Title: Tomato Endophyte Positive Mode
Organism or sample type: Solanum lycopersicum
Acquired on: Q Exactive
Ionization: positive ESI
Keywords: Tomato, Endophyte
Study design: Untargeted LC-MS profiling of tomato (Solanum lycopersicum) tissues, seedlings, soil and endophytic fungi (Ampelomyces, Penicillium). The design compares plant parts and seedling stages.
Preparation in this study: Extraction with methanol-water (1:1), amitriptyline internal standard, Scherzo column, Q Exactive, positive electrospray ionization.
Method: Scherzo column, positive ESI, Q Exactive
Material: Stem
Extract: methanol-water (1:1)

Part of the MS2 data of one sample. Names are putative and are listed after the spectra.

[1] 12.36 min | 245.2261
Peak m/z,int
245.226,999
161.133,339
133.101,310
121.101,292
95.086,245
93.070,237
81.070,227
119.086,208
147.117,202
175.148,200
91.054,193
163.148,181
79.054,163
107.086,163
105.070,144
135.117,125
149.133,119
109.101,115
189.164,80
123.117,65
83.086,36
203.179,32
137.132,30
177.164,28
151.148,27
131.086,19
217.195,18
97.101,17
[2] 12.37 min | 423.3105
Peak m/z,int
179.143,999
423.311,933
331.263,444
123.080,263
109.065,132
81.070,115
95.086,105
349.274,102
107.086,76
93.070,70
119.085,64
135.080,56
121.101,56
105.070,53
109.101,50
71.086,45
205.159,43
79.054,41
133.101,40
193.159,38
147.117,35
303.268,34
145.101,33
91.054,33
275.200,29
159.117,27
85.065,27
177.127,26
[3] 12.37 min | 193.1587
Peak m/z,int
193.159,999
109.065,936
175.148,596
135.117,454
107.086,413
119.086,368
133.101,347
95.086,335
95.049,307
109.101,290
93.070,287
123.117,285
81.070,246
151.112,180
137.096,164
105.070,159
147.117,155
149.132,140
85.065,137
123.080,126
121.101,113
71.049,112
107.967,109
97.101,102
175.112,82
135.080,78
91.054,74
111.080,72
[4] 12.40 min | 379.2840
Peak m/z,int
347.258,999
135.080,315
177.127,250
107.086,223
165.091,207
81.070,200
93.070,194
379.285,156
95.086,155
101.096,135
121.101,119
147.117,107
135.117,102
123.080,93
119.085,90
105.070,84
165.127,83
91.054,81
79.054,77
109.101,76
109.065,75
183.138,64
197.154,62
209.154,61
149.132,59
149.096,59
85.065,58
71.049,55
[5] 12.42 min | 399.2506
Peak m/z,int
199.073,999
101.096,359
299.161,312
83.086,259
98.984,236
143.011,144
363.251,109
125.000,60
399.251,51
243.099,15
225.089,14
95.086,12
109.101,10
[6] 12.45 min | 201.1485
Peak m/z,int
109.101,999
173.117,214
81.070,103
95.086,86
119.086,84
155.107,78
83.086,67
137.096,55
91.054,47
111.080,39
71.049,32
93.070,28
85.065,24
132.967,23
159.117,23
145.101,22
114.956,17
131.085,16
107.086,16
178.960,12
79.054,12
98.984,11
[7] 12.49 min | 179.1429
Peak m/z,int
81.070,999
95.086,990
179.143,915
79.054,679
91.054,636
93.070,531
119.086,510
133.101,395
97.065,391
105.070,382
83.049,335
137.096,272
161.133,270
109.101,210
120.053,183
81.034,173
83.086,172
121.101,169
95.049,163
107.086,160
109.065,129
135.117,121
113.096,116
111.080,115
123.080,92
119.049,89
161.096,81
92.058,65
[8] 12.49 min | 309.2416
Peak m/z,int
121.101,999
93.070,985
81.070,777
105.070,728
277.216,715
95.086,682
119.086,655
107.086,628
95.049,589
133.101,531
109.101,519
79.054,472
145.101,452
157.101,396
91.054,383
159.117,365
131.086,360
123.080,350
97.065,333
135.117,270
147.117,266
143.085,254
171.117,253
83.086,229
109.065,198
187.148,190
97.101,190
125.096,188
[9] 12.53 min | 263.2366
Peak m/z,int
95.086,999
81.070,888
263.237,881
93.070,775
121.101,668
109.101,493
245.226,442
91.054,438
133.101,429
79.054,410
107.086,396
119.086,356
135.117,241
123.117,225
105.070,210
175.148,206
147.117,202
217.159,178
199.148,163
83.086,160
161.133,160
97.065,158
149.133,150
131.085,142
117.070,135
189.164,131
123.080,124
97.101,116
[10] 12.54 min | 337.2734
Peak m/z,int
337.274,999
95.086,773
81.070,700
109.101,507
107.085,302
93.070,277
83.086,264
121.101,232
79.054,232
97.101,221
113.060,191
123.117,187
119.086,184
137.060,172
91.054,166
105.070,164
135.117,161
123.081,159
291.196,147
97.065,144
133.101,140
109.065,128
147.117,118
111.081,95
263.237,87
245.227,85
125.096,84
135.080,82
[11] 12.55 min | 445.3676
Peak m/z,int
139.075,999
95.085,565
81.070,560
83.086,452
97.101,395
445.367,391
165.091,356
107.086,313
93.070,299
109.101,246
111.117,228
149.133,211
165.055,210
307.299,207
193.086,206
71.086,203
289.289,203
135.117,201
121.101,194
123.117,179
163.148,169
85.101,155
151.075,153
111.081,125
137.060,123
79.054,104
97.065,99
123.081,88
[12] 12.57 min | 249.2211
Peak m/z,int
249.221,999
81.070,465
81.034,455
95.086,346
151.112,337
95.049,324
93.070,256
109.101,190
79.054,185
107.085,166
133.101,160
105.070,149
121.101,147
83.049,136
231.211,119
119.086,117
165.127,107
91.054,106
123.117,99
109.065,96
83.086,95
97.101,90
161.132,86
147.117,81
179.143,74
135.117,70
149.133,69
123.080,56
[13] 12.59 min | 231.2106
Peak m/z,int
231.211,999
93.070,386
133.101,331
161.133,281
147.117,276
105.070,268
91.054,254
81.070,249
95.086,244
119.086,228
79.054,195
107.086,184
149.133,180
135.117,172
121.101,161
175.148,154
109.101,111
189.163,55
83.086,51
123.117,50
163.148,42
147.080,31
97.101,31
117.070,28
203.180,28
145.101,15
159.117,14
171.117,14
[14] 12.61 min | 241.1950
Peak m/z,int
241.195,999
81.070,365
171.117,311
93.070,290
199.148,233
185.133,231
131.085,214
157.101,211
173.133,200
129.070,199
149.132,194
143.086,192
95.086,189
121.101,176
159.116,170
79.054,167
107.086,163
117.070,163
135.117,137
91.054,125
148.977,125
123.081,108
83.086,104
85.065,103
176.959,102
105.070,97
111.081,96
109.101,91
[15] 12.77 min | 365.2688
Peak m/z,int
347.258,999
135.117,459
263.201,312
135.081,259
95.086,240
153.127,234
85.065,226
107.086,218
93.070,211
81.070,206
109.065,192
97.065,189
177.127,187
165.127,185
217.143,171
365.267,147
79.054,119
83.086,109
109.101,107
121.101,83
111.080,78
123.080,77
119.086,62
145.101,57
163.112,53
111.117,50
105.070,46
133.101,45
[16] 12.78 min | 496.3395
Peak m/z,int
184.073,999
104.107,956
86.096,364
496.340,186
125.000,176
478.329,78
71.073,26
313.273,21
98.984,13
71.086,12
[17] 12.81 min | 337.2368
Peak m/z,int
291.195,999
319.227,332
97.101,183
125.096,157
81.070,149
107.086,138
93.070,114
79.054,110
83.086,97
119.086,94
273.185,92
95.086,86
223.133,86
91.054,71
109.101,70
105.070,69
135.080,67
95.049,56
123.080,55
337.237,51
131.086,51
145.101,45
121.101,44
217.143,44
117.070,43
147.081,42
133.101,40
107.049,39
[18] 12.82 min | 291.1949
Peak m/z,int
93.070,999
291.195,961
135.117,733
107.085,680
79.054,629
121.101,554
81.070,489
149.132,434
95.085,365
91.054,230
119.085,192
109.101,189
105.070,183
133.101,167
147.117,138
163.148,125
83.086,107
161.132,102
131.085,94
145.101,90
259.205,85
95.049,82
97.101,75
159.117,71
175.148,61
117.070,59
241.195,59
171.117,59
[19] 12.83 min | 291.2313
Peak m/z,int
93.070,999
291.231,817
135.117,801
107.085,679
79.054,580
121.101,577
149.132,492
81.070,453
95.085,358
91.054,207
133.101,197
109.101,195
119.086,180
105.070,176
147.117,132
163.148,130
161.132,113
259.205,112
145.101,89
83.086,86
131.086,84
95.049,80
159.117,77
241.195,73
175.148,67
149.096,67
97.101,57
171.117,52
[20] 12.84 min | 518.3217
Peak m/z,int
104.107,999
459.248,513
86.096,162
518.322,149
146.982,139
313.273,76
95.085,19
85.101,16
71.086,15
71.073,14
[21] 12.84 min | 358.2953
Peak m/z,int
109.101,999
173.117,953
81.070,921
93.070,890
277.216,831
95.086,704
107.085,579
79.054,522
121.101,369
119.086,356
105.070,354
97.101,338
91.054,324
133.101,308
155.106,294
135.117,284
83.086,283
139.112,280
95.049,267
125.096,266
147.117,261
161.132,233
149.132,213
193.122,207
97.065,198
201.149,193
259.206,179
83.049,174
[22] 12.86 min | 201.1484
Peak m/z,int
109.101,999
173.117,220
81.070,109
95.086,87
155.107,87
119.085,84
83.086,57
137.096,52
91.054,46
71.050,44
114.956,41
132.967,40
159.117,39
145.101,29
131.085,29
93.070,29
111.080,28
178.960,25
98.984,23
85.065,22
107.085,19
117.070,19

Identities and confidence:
1 (245.2261): Composition C18H29+; not identified further.
Peak formulas, by exact mass: m/z 245.226 C18H29+ (precursor); m/z 217.195 C16H25+ (C2H4 lost); m/z 203.179 C15H23+ (C3H6 lost); m/z 189.164 C14H21+ (C4H8 lost); m/z 177.164 C13H21+ (C5H8 lost); m/z 175.148 C13H19+ (C5H10 lost); m/z 163.148 C12H19+ (C6H10 lost); m/z 161.133 C12H17+ (C6H12 lost); m/z 151.148 C11H19+ (C7H10 lost); m/z 149.133 C11H17+ (C7H12 lost); m/z 147.117 C11H15+ (C7H14 lost); m/z 137.132 C10H17+; m/z 135.117 C10H15+; m/z 133.101 C10H13+; m/z 131.086 C10H11+; m/z 123.117 C9H15+; m/z 121.101 C9H13+; m/z 119.086 C9H11+; m/z 109.101 C8H13+; m/z 107.086 C8H11+; m/z 105.070 C8H9+; m/z 97.101 C7H13+; m/z 95.086 C7H11+; m/z 93.070 C7H9+; m/z 91.054 C7H7+; m/z 83.086 C6H11+; m/z 81.070 C6H9+; m/z 79.054 C6H7+
2 (423.3105): Composition C25H43O5+; not identified further.
Peak formulas, by exact mass: m/z 423.311 C25H43O5+ (precursor); m/z 349.274 C22H37O3+ (C3H6O2 lost); m/z 331.263 C22H35O2+ (C3H8O3 lost); m/z 205.159 C14H21O+; m/z 179.143 C12H19O+; m/z 135.080 C9H11O+; m/z 133.101 C10H13+; m/z 123.080 C8H11O+; m/z 121.101 C9H13+; m/z 119.085 C9H11+; m/z 109.101 C8H13+; m/z 109.065 C7H9O+; m/z 107.086 C8H11+; m/z 105.070 C8H9+; m/z 95.086 C7H11+; m/z 93.070 C7H9+; m/z 81.070 C6H9+; m/z 79.054 C6H7+; m/z 71.086 C5H11+
3 (193.1587): Composition C13H21O+; not identified further. Confidence 1.00.
Candidates for C13H20O [M+H]+, with the chance of each: Ionone, CC(=O)C=CC1C(C)=CCCC1(C)C (39%); pseudoionone, CC(=O)C=CC=C(C)CCC=C(C)C (10%); 7-methyl-4-propan-2-yl-1,3,3a,4,5,7a-hexahydroinden-2-one, CC1=CCC(C(C)C)C2CC(=O)CC12 (4%); none of these (47%)
Peak formulas, by exact mass: m/z 193.159 C13H21O+ (precursor); m/z 175.148 C13H19+ (H2O lost); m/z 151.112 C10H15O+ (C3H6 lost); m/z 149.132 C11H17+ (C2H4O lost); m/z 147.117 C11H15+ (C2H6O lost); m/z 137.096 C9H13O+ (C4H8 lost); m/z 135.117 C10H15+ (C3H6O lost); m/z 135.080 C9H11O+ (C4H10 lost); m/z 133.101 C10H13+ (C3H8O lost); m/z 123.117 C9H15+ (C4H6O lost); m/z 123.080 C8H11O+ (C5H10 lost); m/z 121.101 C9H13+ (C4H8O lost); m/z 119.086 C9H11+ (C4H10O lost); m/z 111.080 C7H11O+ (C6H10 lost); m/z 109.101 C8H13+ (C5H8O lost); m/z 109.065 C7H9O+ (C6H12 lost); m/z 107.086 C8H11+ (C5H10O lost); m/z 105.070 C8H9+ (C5H12O lost); m/z 97.101 C7H13+ (C6H8O lost); m/z 95.086 C7H11+ (C6H10O lost); m/z 95.049 C6H7O+ (C7H14 lost); m/z 93.070 C7H9+; m/z 91.054 C7H7+; m/z 85.065 C5H9O+; m/z 81.070 C6H9+; m/z 71.049 C4H7O+
4 (379.2840): Composition C23H39O4+; not identified further. Confidence 0.99.
Peak formulas, by exact mass: m/z 379.285 C23H39O4+ (precursor); m/z 347.258 C22H35O3+ (CH4O lost); m/z 209.154 C13H21O2+; m/z 197.154 C12H21O2+; m/z 183.138 C11H19O2+; m/z 177.127 C12H17O+; m/z 165.127 C11H17O+; m/z 165.091 C10H13O2+; m/z 149.132 C11H17+; m/z 149.096 C10H13O+; m/z 147.117 C11H15+; m/z 135.117 C10H15+; m/z 135.080 C9H11O+; m/z 123.080 C8H11O+; m/z 121.101 C9H13+; m/z 119.085 C9H11+; m/z 109.101 C8H13+; m/z 109.065 C7H9O+; m/z 107.086 C8H11+; m/z 105.070 C8H9+; m/z 101.096 C6H13O+; m/z 95.086 C7H11+; m/z 93.070 C7H9+; m/z 91.054 C7H7+; m/z 85.065 C5H9O+; m/z 81.070 C6H9+; m/z 79.054 C6H7+; m/z 71.049 C4H7O+
5 (399.2506): Tri(butoxyethyl)phosphate, C18H39O7P, [M+H]+, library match (level 2). SMILES CCCCOCCOP(=O)(OCCOCCCC)OCCOCCCC.
Peak formulas, by exact mass: m/z 399.251 C18H40O7P+ (precursor); m/z 299.161 C12H28O6P+; m/z 243.099 C8H20O6P+; m/z 225.089 C8H18O5P+; m/z 199.073 C6H16O5P+; m/z 143.011 C2H8O5P+; m/z 125.000 C2H6O4P+; m/z 101.096 C6H13O+; m/z 98.984 H4O4P+; m/z 83.086 C6H11+
6 (201.1485): Likely formula C11H20O3 ([M+H]+, ion C11H21O3+). Confidence 0.99.
Candidates for C11H20O3 [M+H]+, with the chance of each: Ethyl 9-oxononanoate, CCOC(=O)CCCCCCCC=O (25%); none of these (75%)
Peak formulas, by exact mass: m/z 173.117 C9H17O3+ (C2H4 lost); m/z 155.107 C9H15O2+ (C2H6O lost); m/z 137.096 C9H13O+ (C2H8O2 lost); m/z 119.086 C9H11+ (C2H10O3 lost); m/z 109.101 C8H13+ (C3H8O3 lost); m/z 95.086 C7H11+; m/z 91.054 C7H7+; m/z 83.086 C6H11+; m/z 81.070 C6H9+
7 (179.1429): Composition C12H19O+; not identified further. Confidence 1.00.
Peak formulas, by exact mass: m/z 179.143 C12H19O+ (precursor); m/z 161.133 C12H17+ (H2O lost); m/z 137.096 C9H13O+ (C3H6 lost); m/z 135.117 C10H15+ (C2H4O lost); m/z 133.101 C10H13+ (C2H6O lost); m/z 123.080 C8H11O+ (C4H8 lost); m/z 121.101 C9H13+ (C3H6O lost); m/z 119.086 C9H11+ (C3H8O lost); m/z 113.096 C7H13O+ (C5H6 lost); m/z 111.080 C7H11O+ (C5H8 lost); m/z 109.101 C8H13+ (C4H6O lost); m/z 109.065 C7H9O+ (C5H10 lost); m/z 107.086 C8H11+ (C4H8O lost); m/z 105.070 C8H9+ (C4H10O lost); m/z 97.065 C6H9O+ (C6H10 lost); m/z 95.086 C7H11+ (C5H8O lost); m/z 95.049 C6H7O+ (C6H12 lost); m/z 93.070 C7H9+ (C5H10O lost); m/z 91.054 C7H7+ (C5H12O lost); m/z 83.086 C6H11+ (C6H8O lost); m/z 83.049 C5H7O+ (C7H12 lost); m/z 81.070 C6H9+ (C6H10O lost); m/z 81.034 C5H5O+ (C7H14 lost); m/z 79.054 C6H7+
8 (309.2416): Composition C19H33O3+; not identified further.
Peak formulas, by exact mass: m/z 277.216 C18H29O2+ (CH4O lost); m/z 159.117 C12H15+; m/z 157.101 C12H13+; m/z 147.117 C11H15+; m/z 145.101 C11H13+; m/z 143.085 C11H11+; m/z 135.117 C10H15+; m/z 133.101 C10H13+; m/z 131.086 C10H11+; m/z 125.096 C8H13O+; m/z 123.080 C8H11O+; m/z 121.101 C9H13+; m/z 119.086 C9H11+; m/z 109.101 C8H13+; m/z 109.065 C7H9O+; m/z 107.086 C8H11+; m/z 105.070 C8H9+; m/z 97.101 C7H13+; m/z 97.065 C6H9O+; m/z 95.086 C7H11+; m/z 95.049 C6H7O+; m/z 93.070 C7H9+; m/z 91.054 C7H7+; m/z 83.086 C6H11+; m/z 81.070 C6H9+; m/z 79.054 C6H7+
9 (263.2366): Composition C18H31O+; not identified further.
Peak formulas, by exact mass: m/z 263.237 C18H31O+ (precursor); m/z 245.226 C18H29+ (H2O lost); m/z 189.164 C14H21+ (C4H10O lost); m/z 175.148 C13H19+ (C5H12O lost); m/z 161.133 C12H17+; m/z 149.133 C11H17+; m/z 147.117 C11H15+; m/z 135.117 C10H15+; m/z 133.101 C10H13+; m/z 131.085 C10H11+; m/z 123.117 C9H15+; m/z 123.080 C8H11O+; m/z 121.101 C9H13+; m/z 119.086 C9H11+; m/z 117.070 C9H9+; m/z 109.101 C8H13+; m/z 107.086 C8H11+; m/z 105.070 C8H9+; m/z 97.101 C7H13+; m/z 97.065 C6H9O+; m/z 95.086 C7H11+; m/z 93.070 C7H9+; m/z 91.054 C7H7+; m/z 83.086 C6H11+; m/z 81.070 C6H9+; m/z 79.054 C6H7+
10 (337.2734): Composition C21H37O3+; not identified further.
Peak formulas, by exact mass: m/z 337.274 C21H37O3+ (precursor); m/z 263.237 C18H31O+ (C3H6O2 lost); m/z 245.227 C18H29+ (C3H8O3 lost); m/z 147.117 C11H15+; m/z 137.060 C8H9O2+; m/z 135.117 C10H15+; m/z 135.080 C9H11O+; m/z 133.101 C10H13+; m/z 125.096 C8H13O+; m/z 123.117 C9H15+; m/z 123.081 C8H11O+; m/z 121.101 C9H13+; m/z 119.086 C9H11+; m/z 113.060 C6H9O2+; m/z 111.081 C7H11O+; m/z 109.101 C8H13+; m/z 109.065 C7H9O+; m/z 107.085 C8H11+; m/z 105.070 C8H9+; m/z 97.101 C7H13+; m/z 97.065 C6H9O+; m/z 95.086 C7H11+; m/z 93.070 C7H9+; m/z 91.054 C7H7+; m/z 83.086 C6H11+; m/z 81.070 C6H9+; m/z 79.054 C6H7+
11 (445.3676): Composition C29H49O3+; not identified further.
Peak formulas, by exact mass: m/z 445.367 C29H49O3+ (precursor); m/z 307.299 C21H39O+; m/z 289.289 C21H37+; m/z 193.086 C11H13O3+; m/z 165.091 C10H13O2+; m/z 165.055 C9H9O3+; m/z 163.148 C12H19+; m/z 151.075 C9H11O2+; m/z 149.133 C11H17+; m/z 139.075 C8H11O2+; m/z 137.060 C8H9O2+; m/z 135.117 C10H15+; m/z 123.117 C9H15+; m/z 123.081 C8H11O+; m/z 121.101 C9H13+; m/z 111.117 C8H15+; m/z 111.081 C7H11O+; m/z 109.101 C8H13+; m/z 107.086 C8H11+; m/z 97.101 C7H13+; m/z 97.065 C6H9O+; m/z 95.085 C7H11+; m/z 93.070 C7H9+; m/z 85.101 C6H13+; m/z 83.086 C6H11+; m/z 81.070 C6H9+; m/z 79.054 C6H7+; m/z 71.086 C5H11+
12 (249.2211): Composition C17H29O+; not identified further.
Peak formulas, by exact mass: m/z 249.221 C17H29O+ (precursor); m/z 231.211 C17H27+ (H2O lost); m/z 179.143 C12H19O+ (C5H10 lost); m/z 165.127 C11H17O+ (C6H12 lost); m/z 161.132 C12H17+ (C5H12O lost); m/z 151.112 C10H15O+ (C7H14 lost); m/z 149.133 C11H17+; m/z 147.117 C11H15+; m/z 135.117 C10H15+; m/z 133.101 C10H13+; m/z 123.117 C9H15+; m/z 123.080 C8H11O+; m/z 121.101 C9H13+; m/z 119.086 C9H11+; m/z 109.101 C8H13+; m/z 109.065 C7H9O+; m/z 107.085 C8H11+; m/z 105.070 C8H9+; m/z 97.101 C7H13+; m/z 95.086 C7H11+; m/z 95.049 C6H7O+; m/z 93.070 C7H9+; m/z 91.054 C7H7+; m/z 83.086 C6H11+; m/z 83.049 C5H7O+; m/z 81.070 C6H9+; m/z 81.034 C5H5O+; m/z 79.054 C6H7+
13 (231.2106): Composition C17H27+; not identified further. Confidence 1.00.
Peak formulas, by exact mass: m/z 231.211 C17H27+ (precursor); m/z 203.180 C15H23+ (C2H4 lost); m/z 189.163 C14H21+ (C3H6 lost); m/z 175.148 C13H19+ (C4H8 lost); m/z 163.148 C12H19+ (C5H8 lost); m/z 161.133 C12H17+ (C5H10 lost); m/z 149.133 C11H17+ (C6H10 lost); m/z 147.117 C11H15+ (C6H12 lost); m/z 135.117 C10H15+ (C7H12 lost); m/z 133.101 C10H13+ (C7H14 lost); m/z 123.117 C9H15+; m/z 121.101 C9H13+; m/z 119.086 C9H11+; m/z 117.070 C9H9+; m/z 109.101 C8H13+; m/z 107.086 C8H11+; m/z 105.070 C8H9+; m/z 97.101 C7H13+; m/z 95.086 C7H11+; m/z 93.070 C7H9+; m/z 91.054 C7H7+; m/z 83.086 C6H11+; m/z 81.070 C6H9+; m/z 79.054 C6H7+
14 (241.1950): Composition C18H25+; not identified further.
Peak formulas, by exact mass: m/z 241.195 C18H25+ (precursor); m/z 199.148 C15H19+ (C3H6 lost); m/z 185.133 C14H17+ (C4H8 lost); m/z 173.133 C13H17+ (C5H8 lost); m/z 171.117 C13H15+ (C5H10 lost); m/z 159.116 C12H15+ (C6H10 lost); m/z 157.101 C12H13+ (C6H12 lost); m/z 149.132 C11H17+ (C7H8 lost); m/z 143.086 C11H11+ (C7H14 lost); m/z 135.117 C10H15+; m/z 131.085 C10H11+; m/z 129.070 C10H9+; m/z 121.101 C9H13+; m/z 117.070 C9H9+; m/z 109.101 C8H13+; m/z 107.086 C8H11+; m/z 105.070 C8H9+; m/z 95.086 C7H11+; m/z 93.070 C7H9+; m/z 91.054 C7H7+; m/z 83.086 C6H11+; m/z 81.070 C6H9+; m/z 79.054 C6H7+
15 (365.2688): Composition C22H37O4+; not identified further.
Peak formulas, by exact mass: m/z 365.267 C22H37O4+ (precursor); m/z 347.258 C22H35O3+ (H2O lost); m/z 263.201 C17H27O2+; m/z 217.143 C11H21O4+; m/z 177.127 C12H17O+; m/z 165.127 C11H17O+; m/z 163.112 C11H15O+; m/z 153.127 C10H17O+; m/z 145.101 C11H13+; m/z 135.117 C10H15+; m/z 135.081 C9H11O+; m/z 133.101 C10H13+; m/z 123.080 C8H11O+; m/z 121.101 C9H13+; m/z 119.086 C9H11+; m/z 111.117 C8H15+; m/z 111.080 C7H11O+; m/z 109.101 C8H13+; m/z 109.065 C7H9O+; m/z 107.086 C8H11+; m/z 105.070 C8H9+; m/z 97.065 C6H9O+; m/z 95.086 C7H11+; m/z 93.070 C7H9+; m/z 85.065 C5H9O+; m/z 83.086 C6H11+; m/z 81.070 C6H9+; m/z 79.054 C6H7+
16 (496.3395): LPC 16:0, C24H50NO7P, [M+H]+; lysophosphatidylcholine by its class-specific fragments. Branching and the place of the chain on the backbone are not determined.
Peak formulas, by exact mass: m/z 496.340 C24H51NO7P+ (precursor); m/z 478.329 C24H49NO6P+ (H2O lost); m/z 184.073 C5H15NO4P+; m/z 125.000 C2H6O4P+; m/z 104.107 C5H14NO+; m/z 86.096 C5H12N+
17 (337.2368): Composition C20H33O4+; not identified further. Confidence 0.99.
Peak formulas, by exact mass: m/z 337.237 C20H33O4+ (precursor); m/z 319.227 C20H31O3+ (H2O lost); m/z 291.195 C18H27O3+ (C2H6O lost); m/z 273.185 C18H25O2+ (C2H8O2 lost); m/z 223.133 C13H19O3+; m/z 217.143 C11H21O4+; m/z 147.081 C10H11O+; m/z 145.101 C11H13+; m/z 135.080 C9H11O+; m/z 131.086 C10H11+; m/z 125.096 C8H13O+; m/z 123.080 C8H11O+; m/z 121.101 C9H13+; m/z 119.086 C9H11+; m/z 117.070 C9H9+; m/z 109.101 C8H13+; m/z 107.086 C8H11+; m/z 105.070 C8H9+; m/z 97.101 C7H13+; m/z 95.086 C7H11+; m/z 95.049 C6H7O+; m/z 93.070 C7H9+; m/z 91.054 C7H7+; m/z 83.086 C6H11+; m/z 81.070 C6H9+; m/z 79.054 C6H7+
18 (291.1949): Composition C18H27O3+; not identified further.
Peak formulas, by exact mass: m/z 291.195 C18H27O3+ (precursor); m/z 175.148 C13H19+; m/z 171.117 C13H15+; m/z 163.148 C12H19+; m/z 161.132 C12H17+; m/z 159.117 C12H15+; m/z 149.132 C11H17+; m/z 147.117 C11H15+; m/z 145.101 C11H13+; m/z 135.117 C10H15+; m/z 133.101 C10H13+; m/z 131.085 C10H11+; m/z 121.101 C9H13+; m/z 119.085 C9H11+; m/z 117.070 C9H9+; m/z 109.101 C8H13+; m/z 107.085 C8H11+; m/z 105.070 C8H9+; m/z 97.101 C7H13+; m/z 95.085 C7H11+; m/z 95.049 C6H7O+; m/z 93.070 C7H9+; m/z 91.054 C7H7+; m/z 83.086 C6H11+; m/z 81.070 C6H9+; m/z 79.054 C6H7+
19 (291.2313): Composition C19H31O2+; not identified further. Confidence 1.00.
Peak formulas, by exact mass: m/z 291.231 C19H31O2+ (precursor); m/z 259.205 C18H27O+ (CH4O lost); m/z 241.195 C18H25+ (CH6O2 lost); m/z 175.148 C13H19+; m/z 163.148 C12H19+; m/z 161.132 C12H17+; m/z 159.117 C12H15+; m/z 149.132 C11H17+; m/z 149.096 C10H13O+; m/z 147.117 C11H15+; m/z 145.101 C11H13+; m/z 135.117 C10H15+; m/z 133.101 C10H13+; m/z 131.086 C10H11+; m/z 121.101 C9H13+; m/z 119.086 C9H11+; m/z 109.101 C8H13+; m/z 107.085 C8H11+; m/z 105.070 C8H9+; m/z 97.101 C7H13+; m/z 95.085 C7H11+; m/z 95.049 C6H7O+; m/z 93.070 C7H9+; m/z 91.054 C7H7+; m/z 83.086 C6H11+; m/z 81.070 C6H9+; m/z 79.054 C6H7+
20 (518.3217): [M+Na]+ of LPC 16:0, C24H50NO7P; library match, given at the level the spectrum supports.
Peak formulas, by exact mass: m/z 518.322 C24H50NNaO7P+ (precursor); m/z 459.248 C21H41NaO7P+ (C3H9N lost); m/z 313.273 C19H37O3+; m/z 146.982 C2H5NaO4P+; m/z 104.107 C5H14NO+; m/z 95.085 C7H11+; m/z 86.096 C5H12N+; m/z 85.101 C6H13+
21 (358.2953): Ion formula probably C20H40NO4+. Confidence 0.72.
Peak formulas, by exact mass: m/z 277.216 C18H29O2+ (C2H11NO2 lost); m/z 259.206 C18H27O+ (C2H13NO3 lost); m/z 201.149 C11H21O3+; m/z 193.122 C12H17O2+; m/z 173.117 C9H17O3+; m/z 161.132 C12H17+; m/z 155.106 C9H15O2+; m/z 149.132 C11H17+; m/z 147.117 C11H15+; m/z 139.112 C9H15O+; m/z 135.117 C10H15+; m/z 133.101 C10H13+; m/z 125.096 C8H13O+; m/z 121.101 C9H13+; m/z 119.086 C9H11+; m/z 109.101 C8H13+; m/z 107.085 C8H11+; m/z 105.070 C8H9+; m/z 97.101 C7H13+; m/z 97.065 C6H9O+; m/z 95.086 C7H11+; m/z 95.049 C6H7O+; m/z 93.070 C7H9+; m/z 91.054 C7H7+; m/z 83.086 C6H11+; m/z 83.049 C5H7O+; m/z 81.070 C6H9+; m/z 79.054 C6H7+
22 (201.1484): Likely formula C11H20O3 ([M+H]+, ion C11H21O3+).
Candidates for C11H20O3 [M+H]+, with the chance of each: Ethyl 9-oxononanoate, CCOC(=O)CCCCCCCC=O (25%); none of these (75%)
Peak formulas, by exact mass: m/z 173.117 C9H17O3+ (C2H4 lost); m/z 155.107 C9H15O2+ (C2H6O lost); m/z 137.096 C9H13O+ (C2H8O2 lost); m/z 119.085 C9H11+ (C2H10O3 lost); m/z 109.101 C8H13+ (C3H8O3 lost); m/z 95.086 C7H11+; m/z 91.054 C7H7+; m/z 83.086 C6H11+; m/z 81.070 C6H9+; m/z 71.050 C4H7O+
